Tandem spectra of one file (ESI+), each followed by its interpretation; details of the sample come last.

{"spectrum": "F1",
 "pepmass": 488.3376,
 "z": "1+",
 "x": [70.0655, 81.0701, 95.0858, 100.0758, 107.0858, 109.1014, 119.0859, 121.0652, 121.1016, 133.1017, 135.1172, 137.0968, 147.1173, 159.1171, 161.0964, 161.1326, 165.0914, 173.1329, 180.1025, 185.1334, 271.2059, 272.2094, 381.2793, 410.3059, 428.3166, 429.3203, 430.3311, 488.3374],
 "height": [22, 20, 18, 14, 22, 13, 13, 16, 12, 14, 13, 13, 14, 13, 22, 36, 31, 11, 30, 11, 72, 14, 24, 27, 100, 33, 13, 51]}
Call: Best ion formula, uncertain: C29H46NO5+. (p = 0.80). tR 242 s.
Fragment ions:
  488.3374 C29H46NO5+ (precursor)
  430.3311 C27H44NO3+ (C2H2O2 lost)
  428.3166 C27H42NO3+ (C2H4O2 lost)
  410.3059 C27H40NO2+ (C2H6O3 lost)
  381.2793 C26H37O2+
  271.2059 C19H27O+
  185.1334 C14H17+
  180.1025 C10H14NO2+
  173.1329 C13H17+
  165.0914 C10H13O2+
  161.1326 C12H17+
  161.0964 C11H13O+
  159.1171 C12H15+
  147.1173 C11H15+
  137.0968 C9H13O+
  135.1172 C10H15+
  133.1017 C10H13+
  121.1016 C9H13+
  121.0652 C8H9O+
  119.0859 C9H11+
  109.1014 C8H13+
  107.0858 C8H11+
  100.0758 C5H10NO+
  95.0858 C7H11+
  81.0701 C6H9+
  70.0655 C4H8N+

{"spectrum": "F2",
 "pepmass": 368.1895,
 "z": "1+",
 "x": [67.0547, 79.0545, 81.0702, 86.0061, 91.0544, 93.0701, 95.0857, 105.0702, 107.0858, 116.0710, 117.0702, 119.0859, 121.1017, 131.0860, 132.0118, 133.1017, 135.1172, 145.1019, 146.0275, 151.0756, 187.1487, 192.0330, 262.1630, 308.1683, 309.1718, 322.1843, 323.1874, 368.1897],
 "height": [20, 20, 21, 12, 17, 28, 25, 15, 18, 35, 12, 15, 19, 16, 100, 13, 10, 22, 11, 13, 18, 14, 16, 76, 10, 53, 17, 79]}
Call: Likely formula C19H29NO4S ([M+H]+, ion C19H30NO4S+). (p = 0.91). tR 242 s.
Fragment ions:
  368.1897 C19H30NO4S+ (precursor)
  322.1843 C18H28NO2S+ (CH2O2 lost)
  308.1683 C17H26NO2S+ (C2H4O2 lost)
  262.1630 C16H24NS+
  192.0330 C6H10NO4S+
  187.1487 C14H19+
  151.0756 C9H11O2+
  146.0275 C5H8NO2S+
  145.1019 C11H13+
  135.1172 C10H15+
  133.1017 C10H13+
  132.0118 C4H6NO2S+
  131.0860 C10H11+
  121.1017 C9H13+
  119.0859 C9H11+
  117.0702 C9H9+
  116.0710 C5H10NO2+
  107.0858 C8H11+
  105.0702 C8H9+
  95.0857 C7H11+
  93.0701 C7H9+
  91.0544 C7H7+
  86.0061 C3H4NS+
  81.0702 C6H9+
  79.0545 C6H7+
  67.0547 C5H7+

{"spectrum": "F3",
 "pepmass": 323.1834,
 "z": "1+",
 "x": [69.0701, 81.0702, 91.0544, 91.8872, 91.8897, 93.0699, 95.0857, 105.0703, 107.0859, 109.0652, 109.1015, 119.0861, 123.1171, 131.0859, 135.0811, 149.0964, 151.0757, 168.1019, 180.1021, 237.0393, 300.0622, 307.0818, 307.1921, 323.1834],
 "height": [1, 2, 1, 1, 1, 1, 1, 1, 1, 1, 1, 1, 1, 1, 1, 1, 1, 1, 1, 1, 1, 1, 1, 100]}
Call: Likely formula C16H28O5 ([M+Na]+, ion C16H28NaO5+). This ion alone may not settle the call. (p = 0.90). tR 242 s.
Fragment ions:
  323.1834 C16H28NaO5+ (precursor)
  151.0757 C9H11O2+
  149.0964 C10H13O+
  135.0811 C9H11O+
  131.0859 C10H11+
  123.1171 C9H15+
  119.0861 C9H11+
  109.1015 C8H13+
  109.0652 C7H9O+
  107.0859 C8H11+
  105.0703 C8H9+
  95.0857 C7H11+
  93.0699 C7H9+
  91.0544 C7H7+
  81.0702 C6H9+
  69.0701 C5H9+

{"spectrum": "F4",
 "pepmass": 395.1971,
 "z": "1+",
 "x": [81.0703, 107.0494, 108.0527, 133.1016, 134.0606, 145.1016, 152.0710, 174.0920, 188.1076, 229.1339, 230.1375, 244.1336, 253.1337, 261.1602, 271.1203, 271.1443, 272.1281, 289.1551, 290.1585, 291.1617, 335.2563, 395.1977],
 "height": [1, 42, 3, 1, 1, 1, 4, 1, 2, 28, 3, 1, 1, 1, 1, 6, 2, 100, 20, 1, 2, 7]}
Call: Likely formula C23H26N2O4 ([M+H]+, ion C23H27N2O4+). (p = 0.98). tR 244 s.
Fragment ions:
  395.1977 C23H27N2O4+ (precursor)
  289.1551 C16H21N2O3+
  271.1443 C16H19N2O2+
  229.1339 C14H17N2O+
  152.0710 C8H10NO2+
  107.0494 C7H7O+

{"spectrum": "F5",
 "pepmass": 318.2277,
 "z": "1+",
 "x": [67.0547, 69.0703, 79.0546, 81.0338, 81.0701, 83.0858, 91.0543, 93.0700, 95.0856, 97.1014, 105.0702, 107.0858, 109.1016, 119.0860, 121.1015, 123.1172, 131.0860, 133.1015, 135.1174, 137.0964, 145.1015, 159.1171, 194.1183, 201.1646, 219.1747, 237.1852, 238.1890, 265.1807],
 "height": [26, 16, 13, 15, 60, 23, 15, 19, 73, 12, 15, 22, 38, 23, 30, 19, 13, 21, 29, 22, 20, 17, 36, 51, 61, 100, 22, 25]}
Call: Likely formula C16H28O5 ([M+NH4]+, ion C16H32NO5+). (p = 0.94). tR 245 s.
Fragment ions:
  265.1807 C16H25O3+ (2 H2O + NH3 lost)
  237.1852 C15H25O2+ (CH7NO3 lost)
  219.1747 C15H23O+ (CH9NO4 lost)
  201.1646 C15H21+
  159.1171 C12H15+
  145.1015 C11H13+
  137.0964 C9H13O+
  135.1174 C10H15+
  133.1015 C10H13+
  131.0860 C10H11+
  123.1172 C9H15+
  121.1015 C9H13+
  119.0860 C9H11+
  109.1016 C8H13+
  107.0858 C8H11+
  105.0702 C8H9+
  97.1014 C7H13+
  95.0856 C7H11+
  93.0700 C7H9+
  91.0543 C7H7+
  83.0858 C6H11+
  81.0701 C6H9+
  81.0338 C5H5O+
  79.0546 C6H7+
  69.0703 C5H9+
  67.0547 C5H7+

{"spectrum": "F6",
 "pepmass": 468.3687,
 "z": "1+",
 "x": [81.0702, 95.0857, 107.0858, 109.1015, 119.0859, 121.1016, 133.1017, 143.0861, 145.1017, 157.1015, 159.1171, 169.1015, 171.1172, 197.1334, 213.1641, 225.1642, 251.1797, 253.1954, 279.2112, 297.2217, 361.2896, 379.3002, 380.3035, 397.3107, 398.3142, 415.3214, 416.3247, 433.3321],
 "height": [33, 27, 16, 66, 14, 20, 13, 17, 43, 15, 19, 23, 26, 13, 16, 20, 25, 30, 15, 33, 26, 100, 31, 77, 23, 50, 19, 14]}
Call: Likely formula C27H46O5 ([M+NH4]+, ion C27H50NO5+). Class: Steroids and steroid derivatives. (p = 0.95). tR 245 s.
Fragment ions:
  433.3321 C27H45O4+ (H2O + NH3 lost)
  415.3214 C27H43O3+ (2 H2O + NH3 lost)
  397.3107 C27H41O2+ (H9NO3 lost)
  379.3002 C27H39O+ (H11NO4 lost)
  253.1954 C19H25+
  251.1797 C19H23+
  225.1642 C17H21+
  213.1641 C16H21+
  197.1334 C15H17+
  171.1172 C13H15+
  169.1015 C13H13+
  159.1171 C12H15+
  157.1015 C12H13+
  145.1017 C11H13+
  143.0861 C11H11+
  133.1017 C10H13+
  121.1016 C9H13+
  119.0859 C9H11+
  109.1015 C8H13+
  107.0858 C8H11+
  95.0857 C7H11+
  81.0702 C6H9+

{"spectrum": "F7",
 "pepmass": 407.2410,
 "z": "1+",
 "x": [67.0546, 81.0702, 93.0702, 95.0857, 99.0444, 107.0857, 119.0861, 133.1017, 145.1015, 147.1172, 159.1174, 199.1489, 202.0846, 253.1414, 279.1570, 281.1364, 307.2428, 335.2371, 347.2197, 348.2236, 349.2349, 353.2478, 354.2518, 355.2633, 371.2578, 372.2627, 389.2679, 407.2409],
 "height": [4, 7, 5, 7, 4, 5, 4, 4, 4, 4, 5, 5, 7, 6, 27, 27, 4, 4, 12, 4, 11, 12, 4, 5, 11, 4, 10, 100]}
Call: Likely formula C21H36O6 ([M+Na]+, ion C21H36NaO6+). (p = 0.91). tR 247 s.
Fragment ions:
  407.2409 C21H36NaO6+ (precursor)
  349.2349 C19H34NaO4+ (C2H2O2 lost)
  347.2197 C19H32NaO4+ (C2H4O2 lost)
  281.1364 C13H22NaO5+
  279.1570 C14H24NaO4+
  253.1414 C12H22NaO4+
  199.1489 C15H19+
  159.1174 C12H15+
  147.1172 C11H15+
  145.1015 C11H13+
  133.1017 C10H13+
  119.0861 C9H11+
  107.0857 C8H11+
  99.0444 C5H7O2+
  95.0857 C7H11+
  93.0702 C7H9+
  81.0702 C6H9+
  67.0546 C5H7+

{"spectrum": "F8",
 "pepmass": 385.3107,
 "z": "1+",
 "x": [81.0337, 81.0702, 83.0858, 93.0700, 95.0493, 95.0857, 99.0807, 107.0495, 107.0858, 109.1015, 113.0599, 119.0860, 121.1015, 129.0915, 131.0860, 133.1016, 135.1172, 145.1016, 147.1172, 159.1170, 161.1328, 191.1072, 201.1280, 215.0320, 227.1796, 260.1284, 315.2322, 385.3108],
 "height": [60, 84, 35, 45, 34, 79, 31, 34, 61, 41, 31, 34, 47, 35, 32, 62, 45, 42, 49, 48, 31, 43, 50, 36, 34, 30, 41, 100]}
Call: Composition C26H41O2+; not identified further. Class: Steroids and steroid derivatives. (p = 1.00). tR 249 s.
Fragment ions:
  385.3108 C26H41O2+ (precursor)
  315.2322 C21H31O2+ (C5H10 lost)
  227.1796 C17H23+
  201.1280 C14H17O+
  191.1072 C12H15O2+
  161.1328 C12H17+
  159.1170 C12H15+
  147.1172 C11H15+
  145.1016 C11H13+
  135.1172 C10H15+
  133.1016 C10H13+
  131.0860 C10H11+
  129.0915 C7H13O2+
  121.1015 C9H13+
  119.0860 C9H11+
  113.0599 C6H9O2+
  109.1015 C8H13+
  107.0858 C8H11+
  107.0495 C7H7O+
  99.0807 C6H11O+
  95.0857 C7H11+
  95.0493 C6H7O+
  93.0700 C7H9+
  83.0858 C6H11+
  81.0702 C6H9+
  81.0337 C5H5O+

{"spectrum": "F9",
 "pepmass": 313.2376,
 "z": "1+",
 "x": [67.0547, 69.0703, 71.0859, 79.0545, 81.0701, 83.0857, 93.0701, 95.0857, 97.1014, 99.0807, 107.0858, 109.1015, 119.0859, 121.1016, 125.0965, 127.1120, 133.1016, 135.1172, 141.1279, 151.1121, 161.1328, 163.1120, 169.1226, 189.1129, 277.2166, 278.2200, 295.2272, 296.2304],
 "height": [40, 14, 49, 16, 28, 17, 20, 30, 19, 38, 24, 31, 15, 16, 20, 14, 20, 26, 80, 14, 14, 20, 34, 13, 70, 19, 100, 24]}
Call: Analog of FA 18:2;O; mass difference +15.9949, +O. That gives C18H32O4 ([M+H]+). The formula is firmer than the structure. tR 250 s.
Fragment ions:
  295.2272 C18H31O3+ (H2O lost)
  277.2166 C18H29O2+ (2 H2O lost)
  169.1226 C10H17O2+
  163.1120 C11H15O+
  161.1328 C12H17+
  151.1121 C10H15O+
  135.1172 C10H15+
  133.1016 C10H13+
  127.1120 C8H15O+
  125.0965 C8H13O+
  121.1016 C9H13+
  119.0859 C9H11+
  109.1015 C8H13+
  107.0858 C8H11+
  99.0807 C6H11O+
  97.1014 C7H13+
  95.0857 C7H11+
  93.0701 C7H9+
  83.0857 C6H11+
  81.0701 C6H9+
  79.0545 C6H7+
  71.0859 C5H11+
  69.0703 C5H9+
  67.0547 C5H7+

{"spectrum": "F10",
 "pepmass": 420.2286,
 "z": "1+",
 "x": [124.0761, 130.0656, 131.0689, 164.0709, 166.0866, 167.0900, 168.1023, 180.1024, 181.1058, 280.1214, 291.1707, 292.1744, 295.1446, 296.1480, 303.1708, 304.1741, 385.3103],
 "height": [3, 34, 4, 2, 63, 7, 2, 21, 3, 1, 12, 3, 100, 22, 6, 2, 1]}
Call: Best ion formula, uncertain: C25H30N3O3+. (p = 0.61). tR 251 s.
Fragment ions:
  303.1708 C17H23N2O3+
  295.1446 C18H19N2O2+
  291.1707 C16H23N2O3+
  180.1024 C10H14NO2+
  166.0866 C9H12NO2+
  130.0656 C9H8N+

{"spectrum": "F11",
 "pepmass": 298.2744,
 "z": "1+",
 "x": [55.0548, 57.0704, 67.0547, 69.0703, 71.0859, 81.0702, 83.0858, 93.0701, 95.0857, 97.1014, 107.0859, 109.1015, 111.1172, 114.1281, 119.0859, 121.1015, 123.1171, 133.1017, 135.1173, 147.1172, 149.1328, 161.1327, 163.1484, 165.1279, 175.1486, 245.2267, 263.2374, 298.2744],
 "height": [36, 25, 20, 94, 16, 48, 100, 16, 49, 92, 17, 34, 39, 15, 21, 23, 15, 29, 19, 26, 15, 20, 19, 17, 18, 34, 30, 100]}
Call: Composition C18H36NO2+; not identified further. (p = 1.00). tR 251 s.
Fragment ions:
  298.2744 C18H36NO2+ (precursor)
  263.2374 C18H31O+ (H2O + NH3 lost)
  245.2267 C18H29+ (2 H2O + NH3 lost)
  163.1484 C12H19+
  161.1327 C12H17+
  149.1328 C11H17+
  147.1172 C11H15+
  135.1173 C10H15+
  133.1017 C10H13+
  123.1171 C9H15+
  121.1015 C9H13+
  119.0859 C9H11+
  114.1281 C7H16N+
  111.1172 C8H15+
  109.1015 C8H13+
  107.0859 C8H11+
  97.1014 C7H13+
  95.0857 C7H11+
  93.0701 C7H9+
  83.0858 C6H11+
  81.0702 C6H9+
  71.0859 C5H11+
  69.0703 C5H9+
  67.0547 C5H7+
  57.0704 C4H9+
  55.0548 C4H7+

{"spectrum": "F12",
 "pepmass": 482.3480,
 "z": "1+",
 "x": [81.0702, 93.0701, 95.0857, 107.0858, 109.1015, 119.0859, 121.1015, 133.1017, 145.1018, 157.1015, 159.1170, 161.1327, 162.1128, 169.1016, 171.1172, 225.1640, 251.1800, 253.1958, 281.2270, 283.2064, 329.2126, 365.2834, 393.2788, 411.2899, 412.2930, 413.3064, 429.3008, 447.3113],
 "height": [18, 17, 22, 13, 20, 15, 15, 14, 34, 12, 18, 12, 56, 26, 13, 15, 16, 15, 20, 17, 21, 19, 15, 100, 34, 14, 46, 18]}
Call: Composition C27H48NO6+; not identified further. Class: Steroids and steroid derivatives. (p = 0.95). tR 253 s.
Fragment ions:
  447.3113 C27H43O5+ (H2O + NH3 lost)
  429.3008 C27H41O4+ (2 H2O + NH3 lost)
  411.2899 C27H39O3+ (H9NO3 lost)
  393.2788 C27H37O2+ (H11NO4 lost)
  253.1958 C19H25+
  251.1800 C19H23+
  225.1640 C17H21+
  171.1172 C13H15+
  169.1016 C13H13+
  162.1128 C7H16NO3+
  161.1327 C12H17+
  159.1170 C12H15+
  157.1015 C12H13+
  145.1018 C11H13+
  133.1017 C10H13+
  121.1015 C9H13+
  119.0859 C9H11+
  109.1015 C8H13+
  107.0858 C8H11+
  95.0857 C7H11+
  93.0701 C7H9+
  81.0702 C6H9+

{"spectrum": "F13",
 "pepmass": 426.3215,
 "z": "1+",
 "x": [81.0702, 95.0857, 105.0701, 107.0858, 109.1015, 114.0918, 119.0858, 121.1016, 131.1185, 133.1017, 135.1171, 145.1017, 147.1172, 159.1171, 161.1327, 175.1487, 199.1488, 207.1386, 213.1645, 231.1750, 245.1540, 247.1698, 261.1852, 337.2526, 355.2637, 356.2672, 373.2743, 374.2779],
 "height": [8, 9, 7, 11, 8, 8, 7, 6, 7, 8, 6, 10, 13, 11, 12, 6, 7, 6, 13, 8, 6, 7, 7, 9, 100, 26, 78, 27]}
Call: Composition C24H44NO5+; not identified further. Class: Steroids and steroid derivatives. (p = 1.00). tR 253 s.
Fragment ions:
  373.2743 C24H37O3+ (2 H2O + NH3 lost)
  355.2637 C24H35O2+ (H9NO3 lost)
  337.2526 C24H33O+ (H11NO4 lost)
  231.1750 C16H23O+
  213.1645 C16H21+
  207.1386 C13H19O2+
  199.1488 C15H19+
  175.1487 C13H19+
  161.1327 C12H17+
  159.1171 C12H15+
  147.1172 C11H15+
  145.1017 C11H13+
  135.1171 C10H15+
  133.1017 C10H13+
  121.1016 C9H13+
  119.0858 C9H11+
  109.1015 C8H13+
  107.0858 C8H11+
  105.0701 C8H9+
  95.0857 C7H11+
  81.0702 C6H9+

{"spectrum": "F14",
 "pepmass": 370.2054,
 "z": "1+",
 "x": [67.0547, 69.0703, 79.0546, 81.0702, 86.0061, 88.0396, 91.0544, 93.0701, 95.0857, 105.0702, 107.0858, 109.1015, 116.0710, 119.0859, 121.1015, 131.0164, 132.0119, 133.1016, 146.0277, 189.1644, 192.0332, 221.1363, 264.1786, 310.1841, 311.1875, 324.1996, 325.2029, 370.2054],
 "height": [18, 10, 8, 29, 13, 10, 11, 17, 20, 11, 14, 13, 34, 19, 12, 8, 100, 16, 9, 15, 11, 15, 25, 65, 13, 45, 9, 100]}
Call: Likely formula C19H31NO4S ([M+H]+, ion C19H32NO4S+). Class: Carboxylic acids and derivatives. (p = 0.88). tR 256 s.
Fragment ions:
  370.2054 C19H32NO4S+ (precursor)
  324.1996 C18H30NO2S+ (CH2O2 lost)
  310.1841 C17H28NO2S+ (C2H4O2 lost)
  264.1786 C16H26NS+
  192.0332 C6H10NO4S+
  189.1644 C14H21+
  146.0277 C5H8NO2S+
  133.1016 C10H13+
  132.0119 C4H6NO2S+
  131.0164 C5H7O2S+
  121.1015 C9H13+
  119.0859 C9H11+
  116.0710 C5H10NO2+
  109.1015 C8H13+
  107.0858 C8H11+
  105.0702 C8H9+
  95.0857 C7H11+
  93.0701 C7H9+
  91.0544 C7H7+
  88.0396 C3H6NO2+
  86.0061 C3H4NS+
  81.0702 C6H9+
  79.0546 C6H7+
  69.0703 C5H9+
  67.0547 C5H7+

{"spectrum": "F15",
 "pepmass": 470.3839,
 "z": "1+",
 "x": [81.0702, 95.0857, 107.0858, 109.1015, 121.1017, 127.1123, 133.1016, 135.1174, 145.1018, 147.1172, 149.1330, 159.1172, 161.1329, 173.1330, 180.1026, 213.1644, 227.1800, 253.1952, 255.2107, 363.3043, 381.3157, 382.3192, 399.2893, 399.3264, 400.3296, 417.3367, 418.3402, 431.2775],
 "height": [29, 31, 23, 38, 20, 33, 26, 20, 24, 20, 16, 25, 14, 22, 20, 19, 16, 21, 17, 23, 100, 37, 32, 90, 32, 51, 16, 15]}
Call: Likely formula C27H48O5 ([M+NH4]+, ion C27H52NO5+). Class: Steroids and steroid derivatives. (p = 0.98). tR 257 s.
Fragment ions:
  417.3367 C27H45O3+ (2 H2O + NH3 lost)
  399.3264 C27H43O2+ (H9NO3 lost)
  381.3157 C27H41O+ (H11NO4 lost)
  255.2107 C19H27+
  253.1952 C19H25+
  227.1800 C17H23+
  213.1644 C16H21+
  180.1026 C10H14NO2+
  173.1330 C13H17+
  161.1329 C12H17+
  159.1172 C12H15+
  149.1330 C11H17+
  147.1172 C11H15+
  145.1018 C11H13+
  135.1174 C10H15+
  133.1016 C10H13+
  127.1123 C8H15O+
  121.1017 C9H13+
  109.1015 C8H13+
  107.0858 C8H11+
  95.0857 C7H11+
  81.0702 C6H9+
Possible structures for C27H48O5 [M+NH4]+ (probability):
  5beta-Bufol, CC(CCCC(C)(O)CO)C1CCC2C3C(O)CC4CC(O)CCC4(C)C3CC(O)C12C 0.14
  5b-Cholestane-3a,7a,12a,24,25-pentol, CC(CCC(O)C(C)(C)O)C1CCC2C3C(O)CC4CC(O)CCC4(C)C3CC(O)C12C 0.08
  5b-Cholestane-3a,7a,12a,23R,25-pentol, CC(CC(O)CC(C)(C)O)C1CCC2C3C(O)CC4CC(O)CCC4(C)C3CC(O)C12C 0.05
  5beta-cholestane-3alpha,7alpha,12alpha,24,26-pentol, CC(CO)C(O)CCC(C)C1CCC2C3C(O)CC4CC(O)CCC4(C)C3CC(O)C12C 0.04
  something else 0.69

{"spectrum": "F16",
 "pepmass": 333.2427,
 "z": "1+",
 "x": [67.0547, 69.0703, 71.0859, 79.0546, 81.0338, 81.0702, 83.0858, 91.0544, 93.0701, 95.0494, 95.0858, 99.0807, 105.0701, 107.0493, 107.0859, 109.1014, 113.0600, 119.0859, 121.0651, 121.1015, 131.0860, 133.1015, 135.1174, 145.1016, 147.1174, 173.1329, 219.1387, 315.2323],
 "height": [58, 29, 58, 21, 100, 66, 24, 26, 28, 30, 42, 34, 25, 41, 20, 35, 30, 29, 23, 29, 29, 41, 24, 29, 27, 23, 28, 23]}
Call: Composition C21H33O3+; not identified further. (p = 0.97). tR 257 s.
Fragment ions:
  315.2323 C21H31O2+ (H2O lost)
  219.1387 C14H19O2+
  173.1329 C13H17+
  147.1174 C11H15+
  145.1016 C11H13+
  135.1174 C10H15+
  133.1015 C10H13+
  131.0860 C10H11+
  121.1015 C9H13+
  121.0651 C8H9O+
  119.0859 C9H11+
  113.0600 C6H9O2+
  109.1014 C8H13+
  107.0859 C8H11+
  107.0493 C7H7O+
  105.0701 C8H9+
  99.0807 C6H11O+
  95.0858 C7H11+
  95.0494 C6H7O+
  93.0701 C7H9+
  91.0544 C7H7+
  83.0858 C6H11+
  81.0702 C6H9+
  81.0338 C5H5O+
  79.0546 C6H7+
  71.0859 C5H11+
  69.0703 C5H9+
  67.0547 C5H7+

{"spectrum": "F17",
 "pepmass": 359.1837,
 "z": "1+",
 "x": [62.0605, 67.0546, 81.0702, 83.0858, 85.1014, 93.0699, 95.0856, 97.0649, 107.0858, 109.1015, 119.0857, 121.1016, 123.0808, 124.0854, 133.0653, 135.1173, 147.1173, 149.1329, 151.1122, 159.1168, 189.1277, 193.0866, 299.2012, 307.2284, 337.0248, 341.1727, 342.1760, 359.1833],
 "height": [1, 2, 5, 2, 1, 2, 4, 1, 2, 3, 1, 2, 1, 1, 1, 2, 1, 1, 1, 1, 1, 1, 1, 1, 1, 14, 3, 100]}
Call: Likely formula C19H28O5 ([M+Na]+, ion C19H28NaO5+). (p = 0.92). tR 258 s.
Fragment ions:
  359.1833 C19H28NaO5+ (precursor)
  341.1727 C19H26NaO4+ (H2O lost)
  193.0866 C11H13O3+
  189.1277 C13H17O+
  159.1168 C12H15+
  151.1122 C10H15O+
  149.1329 C11H17+
  147.1173 C11H15+
  135.1173 C10H15+
  133.0653 C9H9O+
  123.0808 C8H11O+
  121.1016 C9H13+
  119.0857 C9H11+
  109.1015 C8H13+
  107.0858 C8H11+
  97.0649 C6H9O+
  95.0856 C7H11+
  93.0699 C7H9+
  85.1014 C6H13+
  83.0858 C6H11+
  81.0702 C6H9+
  67.0546 C5H7+

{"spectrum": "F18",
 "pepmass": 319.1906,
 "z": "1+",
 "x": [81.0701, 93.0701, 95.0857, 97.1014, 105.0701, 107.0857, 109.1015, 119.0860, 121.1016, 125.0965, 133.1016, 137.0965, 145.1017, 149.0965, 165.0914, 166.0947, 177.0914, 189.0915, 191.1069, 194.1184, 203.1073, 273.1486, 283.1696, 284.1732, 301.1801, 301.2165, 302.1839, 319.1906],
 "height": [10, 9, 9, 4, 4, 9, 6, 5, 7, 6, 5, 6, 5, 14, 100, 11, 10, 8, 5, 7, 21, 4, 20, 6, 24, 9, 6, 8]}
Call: Composition C19H27O4+; not identified further. (p = 1.00). tR 259 s.
Fragment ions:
  319.1906 C19H27O4+ (precursor)
  301.1801 C19H25O3+ (H2O lost)
  283.1696 C19H23O2+ (2 H2O lost)
  273.1486 C17H21O3+ (C2H6O lost)
  203.1073 C13H15O2+
  191.1069 C12H15O2+
  189.0915 C12H13O2+
  177.0914 C11H13O2+
  165.0914 C10H13O2+
  149.0965 C10H13O+
  145.1017 C11H13+
  137.0965 C9H13O+
  133.1016 C10H13+
  125.0965 C8H13O+
  121.1016 C9H13+
  119.0860 C9H11+
  109.1015 C8H13+
  107.0857 C8H11+
  105.0701 C8H9+
  97.1014 C7H13+
  95.0857 C7H11+
  93.0701 C7H9+
  81.0701 C6H9+

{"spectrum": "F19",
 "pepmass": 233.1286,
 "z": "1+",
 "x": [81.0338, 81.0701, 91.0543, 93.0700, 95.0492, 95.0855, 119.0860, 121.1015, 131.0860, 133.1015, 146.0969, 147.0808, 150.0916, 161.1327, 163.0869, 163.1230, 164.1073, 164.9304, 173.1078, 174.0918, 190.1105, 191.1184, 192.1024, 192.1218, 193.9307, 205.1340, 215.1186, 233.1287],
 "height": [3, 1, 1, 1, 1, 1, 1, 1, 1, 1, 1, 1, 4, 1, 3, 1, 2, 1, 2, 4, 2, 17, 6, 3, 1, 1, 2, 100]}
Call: Composition C13H17N2O2+; not identified further. (p = 1.00). tR 261 s.
Fragment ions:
  233.1287 C13H17N2O2+ (precursor)
  215.1186 C13H15N2O+ (H2O lost)
  205.1340 C12H17N2O+ (CO lost)
  192.1024 C11H14NO2+ (C2H3N lost)
  191.1184 C11H15N2O+ (C2H2O lost)
  190.1105 C11H14N2O+•
  174.0918 C11H12NO+ (C2H5NO lost)
  173.1078 C11H13N2+ (C2H4O2 lost)
  164.1073 C10H14NO+ (C3H3NO lost)
  163.1230 C10H15N2+ (C3H2O2 lost)
  163.0869 C9H11N2O+ (C4H6O lost)
  161.1327 C12H17+ (CN2O2 lost)
  150.0916 C9H12NO+ (C4H5NO lost)
  147.0808 C10H11O+ (C3H6N2O lost)
  146.0969 C10H12N+ (C3H5NO2 lost)
  133.1015 C10H13+
  131.0860 C10H11+
  121.1015 C9H13+
  119.0860 C9H11+
  95.0855 C7H11+
  95.0492 C6H7O+
  93.0700 C7H9+
  91.0543 C7H7+
  81.0701 C6H9+
  81.0338 C5H5O+

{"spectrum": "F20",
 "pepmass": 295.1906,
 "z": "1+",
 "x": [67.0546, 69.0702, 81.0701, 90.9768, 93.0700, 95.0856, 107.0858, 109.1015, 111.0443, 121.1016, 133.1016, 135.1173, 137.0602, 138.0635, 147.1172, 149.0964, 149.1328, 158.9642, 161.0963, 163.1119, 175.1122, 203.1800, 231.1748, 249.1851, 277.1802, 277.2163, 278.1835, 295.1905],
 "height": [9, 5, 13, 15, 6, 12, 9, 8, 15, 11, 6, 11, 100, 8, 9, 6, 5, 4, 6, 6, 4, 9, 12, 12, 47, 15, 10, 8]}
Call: Composition C17H27O4+; not identified further. (p = 0.99). tR 262 s.
Fragment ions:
  295.1905 C17H27O4+ (precursor)
  277.1802 C17H25O3+ (H2O lost)
  249.1851 C16H25O2+ (CH2O2 lost)
  231.1748 C16H23O+ (CH2O2 + H2O lost)
  203.1800 C15H23+ (C2H4O4 lost)
  175.1122 C12H15O+
  163.1119 C11H15O+
  161.0963 C11H13O+
  149.1328 C11H17+
  149.0964 C10H13O+
  147.1172 C11H15+
  137.0602 C8H9O2+
  135.1173 C10H15+
  133.1016 C10H13+
  121.1016 C9H13+
  111.0443 C6H7O2+
  109.1015 C8H13+
  107.0858 C8H11+
  95.0856 C7H11+
  93.0700 C7H9+
  81.0701 C6H9+
  69.0702 C5H9+
  67.0546 C5H7+

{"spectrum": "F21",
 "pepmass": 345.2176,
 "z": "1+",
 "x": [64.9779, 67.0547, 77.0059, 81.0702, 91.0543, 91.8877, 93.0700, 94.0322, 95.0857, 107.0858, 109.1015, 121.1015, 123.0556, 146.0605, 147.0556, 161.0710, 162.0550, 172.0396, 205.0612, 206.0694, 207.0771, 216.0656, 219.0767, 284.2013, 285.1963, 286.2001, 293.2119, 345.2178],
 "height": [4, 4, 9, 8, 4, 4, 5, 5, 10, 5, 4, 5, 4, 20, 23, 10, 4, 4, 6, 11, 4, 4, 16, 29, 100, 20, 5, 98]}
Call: Likely formula C20H28N2O3 ([M+H]+, ion C20H29N2O3+). (p = 0.83). tR 264 s.
Fragment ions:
  345.2178 C20H29N2O3+ (precursor)
  285.1963 C18H25N2O+ (C2H4O2 lost)
  284.2013 C19H26NO+ (CH3NO2 lost)
  219.0767 C11H11N2O3+
  216.0656 C12H10NO3+
  207.0771 C10H11N2O3+
  206.0694 C10H10N2O3+•
  205.0612 C10H9N2O3+
  172.0396 C10H6NO2+
  162.0550 C9H8NO2+
  161.0710 C9H9N2O+
  147.0556 C8H7N2O+
  146.0605 C9H8NO+
  121.1015 C9H13+
  109.1015 C8H13+
  107.0858 C8H11+
  95.0857 C7H11+
  93.0700 C7H9+
  81.0702 C6H9+

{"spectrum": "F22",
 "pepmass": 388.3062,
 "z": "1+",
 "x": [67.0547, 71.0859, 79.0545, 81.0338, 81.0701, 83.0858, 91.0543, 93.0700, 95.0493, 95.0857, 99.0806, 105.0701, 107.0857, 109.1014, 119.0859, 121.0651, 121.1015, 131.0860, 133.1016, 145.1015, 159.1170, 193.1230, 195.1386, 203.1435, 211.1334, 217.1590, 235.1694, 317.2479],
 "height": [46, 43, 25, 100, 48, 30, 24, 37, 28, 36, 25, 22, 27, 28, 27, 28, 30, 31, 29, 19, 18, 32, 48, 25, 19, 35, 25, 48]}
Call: Likely formula C21H38O5 ([M+NH4]+, ion C21H42NO5+). Class: Fatty Acyls. (p = 0.96). tR 266 s.
Fragment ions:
  317.2479 C21H33O2+ (H9NO3 lost)
  211.1334 C12H19O3+
  203.1435 C14H19O+
  195.1386 C12H19O2+
  193.1230 C12H17O2+
  159.1170 C12H15+
  145.1015 C11H13+
  133.1016 C10H13+
  131.0860 C10H11+
  121.1015 C9H13+
  121.0651 C8H9O+
  119.0859 C9H11+
  109.1014 C8H13+
  107.0857 C8H11+
  105.0701 C8H9+
  99.0806 C6H11O+
  95.0857 C7H11+
  95.0493 C6H7O+
  93.0700 C7H9+
  91.0543 C7H7+
  83.0858 C6H11+
  81.0701 C6H9+
  81.0338 C5H5O+
  79.0545 C6H7+
  71.0859 C5H11+
  67.0547 C5H7+

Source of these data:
Species: Homo sapiens
Mass spectrometer: Q Exactive
Method: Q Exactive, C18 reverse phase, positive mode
Treatment: omnivore diet
Extract: methanol-water (1:1)
Material: feces
Material form: lyophilized
Study: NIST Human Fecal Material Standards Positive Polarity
